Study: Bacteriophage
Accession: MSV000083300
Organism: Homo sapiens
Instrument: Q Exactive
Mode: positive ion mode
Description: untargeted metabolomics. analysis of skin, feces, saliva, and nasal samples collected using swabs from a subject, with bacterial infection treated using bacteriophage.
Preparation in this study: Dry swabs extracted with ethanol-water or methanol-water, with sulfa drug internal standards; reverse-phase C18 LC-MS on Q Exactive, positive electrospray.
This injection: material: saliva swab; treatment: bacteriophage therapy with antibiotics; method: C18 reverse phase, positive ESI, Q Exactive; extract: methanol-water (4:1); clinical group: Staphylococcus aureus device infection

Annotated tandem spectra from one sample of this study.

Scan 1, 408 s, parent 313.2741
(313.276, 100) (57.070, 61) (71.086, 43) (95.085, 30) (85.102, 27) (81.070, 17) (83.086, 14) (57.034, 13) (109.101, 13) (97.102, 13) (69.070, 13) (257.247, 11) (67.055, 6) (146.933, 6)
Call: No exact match. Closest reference: MG 14:0 ([M+H-H2O]+ 285.2424), shifted by +28.0313 (+C2H4). Ion formula C19H37O3+. Suggests C2H4 more (chain two carbons longer, or two methyls). The link is tentative.
Peaks:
57.034 = C3H5O+
57.070 = C4H9+
67.055 = C5H7+
69.070 = C5H9+
71.086 = C5H11+
81.070 = C6H9+
83.086 = C6H11+
85.102 = C6H13+
95.085 = C7H11+
97.102 = C7H13+
109.101 = C8H13+
257.247 = C16H33O2+ (C3H4O lost)
313.276 = precursor

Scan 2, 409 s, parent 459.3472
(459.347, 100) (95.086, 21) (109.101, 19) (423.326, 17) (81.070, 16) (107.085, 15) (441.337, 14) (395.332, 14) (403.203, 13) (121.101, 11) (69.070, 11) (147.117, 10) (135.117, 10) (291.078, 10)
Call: The ion is C29H47O4+. Estimated probability 0.99.
Peaks:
69.070 = C5H9+
81.070 = C6H9+
95.086 = C7H11+
107.085 = C8H11+
109.101 = C8H13+
121.101 = C9H13+
135.117 = C10H15+
147.117 = C11H15+
395.332 = C28H43O+ (CH2O2 + H2O lost)
423.326 = C29H43O2+ (2 H2O lost)
441.337 = C29H45O3+ (H2O lost)
459.347 = precursor

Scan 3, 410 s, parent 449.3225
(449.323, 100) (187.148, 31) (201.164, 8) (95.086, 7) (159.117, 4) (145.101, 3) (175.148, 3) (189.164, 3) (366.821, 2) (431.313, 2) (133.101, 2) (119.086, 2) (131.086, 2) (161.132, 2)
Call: Formula C22H44N2O7 ([M+H]+), rings plus double bonds: 2. No structure assigned.
Peaks:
95.086 = C7H11+
119.086 = C9H11+
131.086 = C10H11+
133.101 = C10H13+
145.101 = C11H13+
159.117 = C12H15+
161.132 = C12H17+
175.148 = C13H19+
187.148 = C14H19+
189.164 = C14H21+
201.164 = C15H21+
431.313 = C22H43N2O6+ (H2O lost)
449.323 = precursor

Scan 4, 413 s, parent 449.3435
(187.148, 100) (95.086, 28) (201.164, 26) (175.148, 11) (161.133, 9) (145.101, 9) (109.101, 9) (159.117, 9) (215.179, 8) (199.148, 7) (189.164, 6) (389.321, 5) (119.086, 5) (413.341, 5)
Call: The ion is best explained as C31H45O2+.
Peaks:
95.086 = C7H11+
109.101 = C8H13+
119.086 = C9H11+
145.101 = C11H13+
159.117 = C12H15+
161.133 = C12H17+
175.148 = C13H19+
187.148 = C14H19+
189.164 = C14H21+
199.148 = C15H19+
201.164 = C15H21+
215.179 = C16H23+
389.321 = C29H41+ (C2H4O2 lost)

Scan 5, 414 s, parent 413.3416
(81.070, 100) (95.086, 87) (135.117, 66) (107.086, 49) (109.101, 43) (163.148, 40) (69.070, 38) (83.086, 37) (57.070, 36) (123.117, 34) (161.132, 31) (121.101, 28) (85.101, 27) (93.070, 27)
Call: The ion is C28H45O2+. Estimated probability 1.00.
Peaks:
57.070 = C4H9+
69.070 = C5H9+
81.070 = C6H9+
83.086 = C6H11+
85.101 = C6H13+
93.070 = C7H9+
95.086 = C7H11+
107.086 = C8H11+
109.101 = C8H13+
121.101 = C9H13+
123.117 = C9H15+
135.117 = C10H15+
161.132 = C12H17+
163.148 = C12H19+

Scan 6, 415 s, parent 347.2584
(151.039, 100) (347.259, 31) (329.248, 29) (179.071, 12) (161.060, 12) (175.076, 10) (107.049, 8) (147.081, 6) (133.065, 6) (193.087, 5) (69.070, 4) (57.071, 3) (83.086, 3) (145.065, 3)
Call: The ion is C22H35O3+. Estimated probability 1.00.
Peaks:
69.070 = C5H9+
107.049 = C7H7O+
133.065 = C9H9O+
147.081 = C10H11O+
151.039 = C8H7O3+
161.060 = C10H9O2+
175.076 = C11H11O2+
179.071 = C10H11O3+
193.087 = C11H13O3+
329.248 = C22H33O2+ (H2O lost)
347.259 = precursor
Structure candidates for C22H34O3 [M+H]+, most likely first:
Ginkgolic acid, CCCCCCC=CCCCCCCCc1cccc(O)c1C(=O)O: 0.30
other: 0.70

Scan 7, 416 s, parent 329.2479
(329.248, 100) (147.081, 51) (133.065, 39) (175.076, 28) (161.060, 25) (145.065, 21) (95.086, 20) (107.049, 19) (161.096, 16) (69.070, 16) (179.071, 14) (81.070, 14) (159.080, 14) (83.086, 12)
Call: The ion is C22H33O2+. Estimated probability 1.00. May be an in-source fragment of 6.
Peaks:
69.070 = C5H9+
81.070 = C6H9+
83.086 = C6H11+
95.086 = C7H11+
107.049 = C7H7O+
133.065 = C9H9O+
145.065 = C10H9O+
147.081 = C10H11O+
159.080 = C11H11O+
161.060 = C10H9O2+
161.096 = C11H13O+
175.076 = C11H11O2+
329.248 = precursor

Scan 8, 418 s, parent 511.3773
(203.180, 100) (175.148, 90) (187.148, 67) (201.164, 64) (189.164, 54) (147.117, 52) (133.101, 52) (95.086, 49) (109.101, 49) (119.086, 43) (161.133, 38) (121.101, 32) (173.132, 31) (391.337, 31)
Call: The ion is C33H51O4+. Likely class: Prenol lipids. Estimated probability 1.00.
Peaks:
95.086 = C7H11+
109.101 = C8H13+
119.086 = C9H11+
121.101 = C9H13+
133.101 = C10H13+
147.117 = C11H15+
161.133 = C12H17+
173.132 = C13H17+
175.148 = C13H19+
187.148 = C14H19+
189.164 = C14H21+
201.164 = C15H21+
203.180 = C15H23+
391.337 = C29H43+

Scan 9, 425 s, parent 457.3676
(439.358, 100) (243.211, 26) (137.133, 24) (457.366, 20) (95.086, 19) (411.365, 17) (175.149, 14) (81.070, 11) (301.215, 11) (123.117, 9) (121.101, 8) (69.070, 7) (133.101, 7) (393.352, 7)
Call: C30H49O3+; most likely C30H48O3 as [M+H]+. No structure assigned. Estimated probability 0.97.
Peaks:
69.070 = C5H9+
81.070 = C6H9+
95.086 = C7H11+
121.101 = C9H13+
123.117 = C9H15+
133.101 = C10H13+
137.133 = C10H17+
175.149 = C13H19+
243.211 = C18H27+
393.352 = C29H45+ (CH2O2 + H2O lost)
439.358 = C30H47O2+ (H2O lost)
457.366 = precursor

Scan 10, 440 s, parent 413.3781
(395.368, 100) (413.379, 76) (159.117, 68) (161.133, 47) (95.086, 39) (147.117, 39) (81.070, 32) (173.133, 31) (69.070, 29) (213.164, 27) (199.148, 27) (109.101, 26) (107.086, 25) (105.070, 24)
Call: The ion is C29H49O+. Likely class: Steroids and steroid derivatives. Estimated probability 1.00.
Peaks:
69.070 = C5H9+
81.070 = C6H9+
95.086 = C7H11+
105.070 = C8H9+
107.086 = C8H11+
109.101 = C8H13+
147.117 = C11H15+
159.117 = C12H15+
161.133 = C12H17+
173.133 = C13H17+
199.148 = C15H19+
213.164 = C16H21+
395.368 = C29H47+ (H2O lost)
413.379 = precursor

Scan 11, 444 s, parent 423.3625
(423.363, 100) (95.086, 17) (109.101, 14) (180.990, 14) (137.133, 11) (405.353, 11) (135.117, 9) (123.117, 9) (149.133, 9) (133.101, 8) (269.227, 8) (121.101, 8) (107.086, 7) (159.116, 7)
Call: The ion is C30H47O+. Estimated probability 0.98.
Peaks:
95.086 = C7H11+
107.086 = C8H11+
109.101 = C8H13+
121.101 = C9H13+
123.117 = C9H15+
133.101 = C10H13+
135.117 = C10H15+
137.133 = C10H17+
149.133 = C11H17+
159.116 = C12H15+
269.227 = C20H29+
405.353 = C30H45+ (H2O lost)
423.363 = precursor

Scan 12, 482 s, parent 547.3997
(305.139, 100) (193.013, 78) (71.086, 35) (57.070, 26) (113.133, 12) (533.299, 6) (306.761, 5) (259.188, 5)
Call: The ion is C33H55O6+. Likely class: Benzene and substituted derivatives. Estimated probability 1.00.
Peaks:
57.070 = C4H9+
71.086 = C5H11+
113.133 = C8H17+
193.013 = C9H5O5+
305.139 = C17H21O5+
